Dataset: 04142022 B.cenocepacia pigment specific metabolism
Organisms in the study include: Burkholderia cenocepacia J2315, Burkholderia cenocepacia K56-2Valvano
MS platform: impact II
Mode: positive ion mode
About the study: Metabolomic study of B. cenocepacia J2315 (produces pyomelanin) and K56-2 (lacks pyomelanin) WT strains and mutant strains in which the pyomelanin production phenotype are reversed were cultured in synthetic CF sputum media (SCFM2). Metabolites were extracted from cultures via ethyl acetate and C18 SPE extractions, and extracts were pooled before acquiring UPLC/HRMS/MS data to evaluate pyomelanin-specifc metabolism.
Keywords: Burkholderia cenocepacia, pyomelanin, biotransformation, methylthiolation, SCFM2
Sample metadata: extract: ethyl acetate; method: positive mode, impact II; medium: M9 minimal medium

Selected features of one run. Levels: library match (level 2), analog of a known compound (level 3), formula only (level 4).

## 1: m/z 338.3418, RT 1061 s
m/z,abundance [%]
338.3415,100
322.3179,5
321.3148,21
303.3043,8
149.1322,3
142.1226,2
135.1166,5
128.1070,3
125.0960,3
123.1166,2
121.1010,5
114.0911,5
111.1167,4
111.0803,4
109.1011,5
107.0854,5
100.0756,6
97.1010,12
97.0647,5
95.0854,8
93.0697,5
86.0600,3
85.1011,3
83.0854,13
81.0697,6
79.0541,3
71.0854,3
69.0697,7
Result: C22H43NO, seen as [M+H]+: FA 22:1 amide. The chain is known only by its carbons and double bonds. Class: fatty acid amide.
Peaks: 338.3415 C22H44NO+ precursor; 321.3148 C22H41O+ (NH3 lost); 303.3043 C22H39+ (H2O + NH3 lost); 149.1322 C11H17+; 142.1226 C8H16NO+; 135.1166 C10H15+; 128.1070 C7H14NO+; 125.0960 C8H13O+; 123.1166 C9H15+; 121.1010 C9H13+; 114.0911 C6H12NO+; 111.1167 C8H15+; 111.0803 C7H11O+; 109.1011 C8H13+; 107.0854 C8H11+; 100.0756 C5H10NO+; 97.1010 C7H13+; 97.0647 C6H9O+; 95.0854 C7H11+; 93.0697 C7H9+; 86.0600 C4H8NO+; 85.1011 C6H13+; 83.0854 C6H11+; 81.0697 C6H9+

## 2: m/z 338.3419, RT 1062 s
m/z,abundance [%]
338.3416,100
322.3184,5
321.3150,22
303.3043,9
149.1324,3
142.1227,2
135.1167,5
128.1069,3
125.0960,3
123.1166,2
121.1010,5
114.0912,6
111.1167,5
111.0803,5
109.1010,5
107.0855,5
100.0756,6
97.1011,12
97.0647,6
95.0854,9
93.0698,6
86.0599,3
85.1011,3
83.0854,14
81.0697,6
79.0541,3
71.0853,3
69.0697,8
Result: Lipid FA 22:1 amide (C22H43NO, [M+H]+), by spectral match. Class: fatty acid amide.
Peaks: 338.3416 C22H44NO+ precursor; 321.3150 C22H41O+ (NH3 lost); 303.3043 C22H39+ (H2O + NH3 lost); 149.1324 C11H17+; 142.1227 C8H16NO+; 135.1167 C10H15+; 128.1069 C7H14NO+; 125.0960 C8H13O+; 123.1166 C9H15+; 121.1010 C9H13+; 114.0912 C6H12NO+; 111.1167 C8H15+; 111.0803 C7H11O+; 109.1010 C8H13+; 107.0855 C8H11+; 100.0756 C5H10NO+; 97.1011 C7H13+; 97.0647 C6H9O+; 95.0854 C7H11+; 93.0698 C7H9+; 86.0599 C4H8NO+; 85.1011 C6H13+; 83.0854 C6H11+; 81.0697 C6H9+

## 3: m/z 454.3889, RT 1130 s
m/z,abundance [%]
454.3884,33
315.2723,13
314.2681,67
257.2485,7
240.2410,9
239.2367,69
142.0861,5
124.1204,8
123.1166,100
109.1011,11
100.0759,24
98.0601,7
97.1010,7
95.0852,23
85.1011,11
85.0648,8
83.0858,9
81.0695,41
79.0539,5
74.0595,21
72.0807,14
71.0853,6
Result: Composition C27H52NO4+; not identified further.
Peaks: 454.3884 C27H52NO4+ precursor; 314.2681 C18H36NO3+; 239.2367 C16H31O+; 142.0861 C7H12NO2+; 123.1166 C9H15+; 109.1011 C8H13+; 100.0759 C5H10NO+; 98.0601 C5H8NO+; 97.1010 C7H13+; 95.0852 C7H11+; 85.1011 C6H13+; 85.0648 C5H9O+; 83.0858 C6H11+; 81.0695 C6H9+; 79.0539 C6H7+; 74.0595 C3H8NO+; 72.0807 C4H10N+; 71.0853 C5H11+

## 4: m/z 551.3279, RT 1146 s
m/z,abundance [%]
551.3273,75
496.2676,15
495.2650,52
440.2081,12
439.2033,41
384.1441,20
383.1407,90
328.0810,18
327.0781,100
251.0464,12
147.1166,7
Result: Composition C34H48O4P+; not identified further. Class: Organic phosphoric acids and derivatives.
Peaks: 551.3273 C34H48O4P+ precursor; 495.2650 C30H40O4P+ (C4H8 lost); 439.2033 C26H32O4P+; 383.1407 C22H24O4P+; 327.0781 C18H16O4P+; 251.0464 C12H12O4P+; 147.1166 C11H15+

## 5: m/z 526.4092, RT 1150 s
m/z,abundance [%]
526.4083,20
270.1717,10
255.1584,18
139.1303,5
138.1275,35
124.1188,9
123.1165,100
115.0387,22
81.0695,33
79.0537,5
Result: Ion formula probably C30H56NO6+.
Peaks: 526.4083 C30H56NO6+ precursor; 255.1584 C14H23O4+; 138.1275 C9H16N+; 123.1165 C9H15+; 115.0387 C5H7O3+; 81.0695 C6H9+; 79.0537 C6H7+
